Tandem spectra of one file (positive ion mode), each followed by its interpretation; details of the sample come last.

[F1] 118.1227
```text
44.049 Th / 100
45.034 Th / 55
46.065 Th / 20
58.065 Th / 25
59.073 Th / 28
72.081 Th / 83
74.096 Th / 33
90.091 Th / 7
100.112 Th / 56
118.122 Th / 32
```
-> C6H15NO, seen as [M+H]+. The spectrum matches N,N-Diethylethanolamine, CCN(CC)CCO (MSI level 2). A positional isomer or stereoisomer could give the same spectrum.
Peak assignments: 118.122: C6H16NO+ precursor; 100.112: C6H14N+; 74.096: C4H12N+; 72.081: C4H10N+; 58.065: C3H8N+; 46.065: C2H8N+; 45.034: C2H5O+; 44.049: C2H6N+

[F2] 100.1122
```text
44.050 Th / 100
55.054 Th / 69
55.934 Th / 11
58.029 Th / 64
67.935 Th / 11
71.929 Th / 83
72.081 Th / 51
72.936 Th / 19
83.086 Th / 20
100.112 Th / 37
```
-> C6H14N+; most likely C6H13N as [M+H]+. No structure assigned. (p = 0.95).
Candidates for C6H13N [M+H]+, with the chance of each: CC1CCCCN1: 23%; 4-Methylpiperidine, CC1CCNCC1: 6%; Hexamethyleneimine, C1CCCNCC1: 5%; Cyclohexylamine, NC1CCCCC1: 5%; none of these: 61%
Peak assignments: 100.112: C6H14N+ precursor; 83.086: C6H11+; 72.081: C4H10N+; 55.054: C4H7+; 44.050: C2H6N+

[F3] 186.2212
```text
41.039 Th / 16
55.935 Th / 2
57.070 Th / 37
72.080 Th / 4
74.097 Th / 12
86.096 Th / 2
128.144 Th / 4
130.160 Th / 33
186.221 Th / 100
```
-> The ion is C12H28N+. (p = 1.00).
Peak assignments: 186.221: C12H28N+ precursor; 130.160: C8H20N+; 128.144: C8H18N+; 86.096: C5H12N+; 74.097: C4H12N+; 72.080: C4H10N+; 57.070: C4H9+; 41.039: C3H5+

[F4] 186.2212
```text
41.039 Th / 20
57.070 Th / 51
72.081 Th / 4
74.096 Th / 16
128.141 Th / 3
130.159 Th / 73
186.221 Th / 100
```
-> The ion is C12H28N+. (p = 1.00).
Peak assignments: 186.221: C12H28N+ precursor; 130.159: C8H20N+; 74.096: C4H12N+; 72.081: C4H10N+; 57.070: C4H9+; 41.039: C3H5+

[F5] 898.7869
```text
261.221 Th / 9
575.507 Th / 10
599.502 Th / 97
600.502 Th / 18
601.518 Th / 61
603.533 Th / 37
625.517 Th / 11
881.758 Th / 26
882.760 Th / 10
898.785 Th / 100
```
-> Lipid: TG 54:5 (C57H100O6, [M+NH4]+). Sum composition; the individual chains are not resolved.
Peak assignments: 898.785: C57H104NO6+ precursor; 881.758: C57H101O6+; 625.517: C41H69O4+; 603.533: C39H71O4+; 601.518: C39H69O4+; 599.502: C39H67O4+; 261.221: C18H29O+

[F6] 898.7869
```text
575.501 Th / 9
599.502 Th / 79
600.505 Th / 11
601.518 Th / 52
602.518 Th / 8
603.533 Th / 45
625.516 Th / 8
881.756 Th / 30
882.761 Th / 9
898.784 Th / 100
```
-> Level 3: TG 54:5 | C57H100O6 | [M+NH4]+.
Peak assignments: 898.784: C57H104NO6+ precursor; 881.756: C57H101O6+; 625.516: C41H69O4+; 603.533: C39H71O4+; 601.518: C39H69O4+; 599.502: C39H67O4+; 575.501: C37H67O4+

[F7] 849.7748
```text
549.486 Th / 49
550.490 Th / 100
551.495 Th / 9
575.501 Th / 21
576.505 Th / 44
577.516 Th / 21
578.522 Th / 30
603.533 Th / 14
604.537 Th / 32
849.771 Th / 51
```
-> No confident match or formula.

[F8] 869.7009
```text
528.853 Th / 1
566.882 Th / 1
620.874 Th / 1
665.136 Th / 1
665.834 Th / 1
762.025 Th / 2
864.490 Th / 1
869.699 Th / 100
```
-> No annotation.

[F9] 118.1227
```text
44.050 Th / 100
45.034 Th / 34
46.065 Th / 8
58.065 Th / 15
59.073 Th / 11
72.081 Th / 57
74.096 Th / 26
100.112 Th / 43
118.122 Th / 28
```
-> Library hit: N,N-Diethylethanolamine; C6H15NO; [M+H]+; CCN(CC)CCO. Regioisomers cannot be ruled out by MS2.
Peak assignments: 118.122: C6H16NO+ precursor; 100.112: C6H14N+; 74.096: C4H12N+; 72.081: C4H10N+; 58.065: C3H8N+; 46.065: C2H8N+; 45.034: C2H5O+; 44.050: C2H6N+

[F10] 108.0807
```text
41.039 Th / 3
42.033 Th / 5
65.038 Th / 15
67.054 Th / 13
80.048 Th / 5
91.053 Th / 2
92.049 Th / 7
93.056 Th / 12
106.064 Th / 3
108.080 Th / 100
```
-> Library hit: 2,6-Dimethylpyridine; C7H9N; [M+H]+; Cc1cccc(C)n1.
Peak assignments: 108.080: C7H10N+ precursor; 93.056: C6H7N+•; 92.049: C6H6N+; 67.054: C5H7+; 65.038: C5H5+; 42.033: C2H4N+; 41.039: C3H5+

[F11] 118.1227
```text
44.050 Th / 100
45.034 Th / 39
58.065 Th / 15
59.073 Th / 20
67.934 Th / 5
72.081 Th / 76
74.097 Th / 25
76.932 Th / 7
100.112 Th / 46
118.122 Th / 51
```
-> N,N-Diethylethanolamine, C6H15NO, [M+H]+, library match (level 2). SMILES CCN(CC)CCO Isomers are not excluded.
Peak assignments: 118.122: C6H16NO+ precursor; 100.112: C6H14N+; 74.097: C4H12N+; 72.081: C4H10N+; 58.065: C3H8N+; 45.034: C2H5O+; 44.050: C2H6N+

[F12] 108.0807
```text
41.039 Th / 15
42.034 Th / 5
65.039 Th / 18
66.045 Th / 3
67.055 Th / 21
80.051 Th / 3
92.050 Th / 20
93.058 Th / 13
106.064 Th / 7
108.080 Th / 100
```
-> Neutral formula C7H9N ([M+H]+); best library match 2,6-Dimethylpyridine, SMILES Cc1cccc(C)n1. Isomers are not excluded.
Peak assignments: 108.080: C7H10N+ precursor; 92.050: C6H6N+; 67.055: C5H7+; 65.039: C5H5+; 42.034: C2H4N+; 41.039: C3H5+

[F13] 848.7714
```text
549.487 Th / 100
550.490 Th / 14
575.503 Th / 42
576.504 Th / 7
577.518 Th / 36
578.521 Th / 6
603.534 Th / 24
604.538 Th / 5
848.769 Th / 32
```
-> triacylglycerol; TG 50:2; C53H98O6; [M+NH4]+.
Peak assignments: 848.769: C53H102NO6+ precursor; 603.534: C39H71O4+; 577.518: C37H69O4+; 575.503: C37H67O4+; 549.487: C35H65O4+

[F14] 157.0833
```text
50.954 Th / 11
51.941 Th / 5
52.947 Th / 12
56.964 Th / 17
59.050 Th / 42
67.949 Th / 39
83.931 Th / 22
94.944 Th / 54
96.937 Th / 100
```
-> No confident match or formula.

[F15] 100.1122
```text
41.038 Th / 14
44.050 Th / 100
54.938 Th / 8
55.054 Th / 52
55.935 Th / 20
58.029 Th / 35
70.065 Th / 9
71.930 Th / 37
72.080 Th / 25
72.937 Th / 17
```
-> C6H14N+; most likely C6H13N as [M+H]+. No structure assigned. (p = 0.96).
Candidates for C6H13N [M+H]+, with the chance of each: CC1CCCCN1: 13%; Cyclohexylamine, NC1CCCCC1: 6%; 2,5-dimethylpyrrolidine, CC1CCC(C)N1: 3%; none of these: 78%
Peak assignments: 72.080: C4H10N+; 70.065: C4H8N+; 55.054: C4H7+; 44.050: C2H6N+; 41.038: C3H5+

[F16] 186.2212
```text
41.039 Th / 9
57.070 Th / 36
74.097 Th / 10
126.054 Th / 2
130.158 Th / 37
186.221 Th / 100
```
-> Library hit: Tributylamine; C12H27N; [M+H]+; CCCCN(CCCC)CCCC. Regioisomers cannot be ruled out by MS2.
Peak assignments: 186.221: C12H28N+ precursor; 130.158: C8H20N+; 74.097: C4H12N+; 57.070: C4H9+

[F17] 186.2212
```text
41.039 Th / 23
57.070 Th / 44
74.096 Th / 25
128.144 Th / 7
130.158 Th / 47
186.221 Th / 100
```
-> C12H27N, seen as [M+H]+. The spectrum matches Tributylamine, CCCCN(CCCC)CCCC (MSI level 2). Stereochemistry is not determined.
Peak assignments: 186.221: C12H28N+ precursor; 130.158: C8H20N+; 74.096: C4H12N+; 57.070: C4H9+

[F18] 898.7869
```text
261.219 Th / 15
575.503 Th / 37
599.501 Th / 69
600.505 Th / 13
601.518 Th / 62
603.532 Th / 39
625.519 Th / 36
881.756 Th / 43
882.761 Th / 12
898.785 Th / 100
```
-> Lipid: TG 54:5 (C57H100O6, [M+NH4]+). Sum composition; the individual chains are not resolved.
Peak assignments: 898.785: C57H104NO6+ precursor; 881.756: C57H101O6+; 625.519: C41H69O4+; 603.532: C39H71O4+; 601.518: C39H69O4+; 599.501: C39H67O4+; 575.503: C37H67O4+

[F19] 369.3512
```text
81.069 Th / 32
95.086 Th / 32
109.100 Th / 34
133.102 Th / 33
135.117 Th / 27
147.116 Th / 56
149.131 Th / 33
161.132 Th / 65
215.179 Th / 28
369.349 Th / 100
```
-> The ion is C27H45+. (p = 1.00).
Peak assignments: 369.349: C27H45+ precursor; 215.179: C16H23+; 161.132: C12H17+; 149.131: C11H17+; 147.116: C11H15+; 135.117: C10H15+; 133.102: C10H13+; 109.100: C8H13+; 95.086: C7H11+; 81.069: C6H9+

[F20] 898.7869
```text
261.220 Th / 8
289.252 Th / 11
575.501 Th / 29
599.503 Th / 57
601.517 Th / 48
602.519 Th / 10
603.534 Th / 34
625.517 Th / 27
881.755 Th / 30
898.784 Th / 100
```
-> Level 3: TG 54:5 | C57H100O6 | [M+NH4]+. Only the total of carbons and double bonds is known.
Peak assignments: 898.784: C57H104NO6+ precursor; 881.755: C57H101O6+; 625.517: C41H69O4+; 603.534: C39H71O4+; 601.517: C39H69O4+; 599.503: C39H67O4+; 575.501: C37H67O4+; 289.252: C20H33O+; 261.220: C18H29O+

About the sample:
Organism: Homo sapiens
Acquired on: 6545 Q-TOF LC/MS
Study: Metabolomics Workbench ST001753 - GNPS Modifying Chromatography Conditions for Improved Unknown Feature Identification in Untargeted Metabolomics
Tags: GNPS
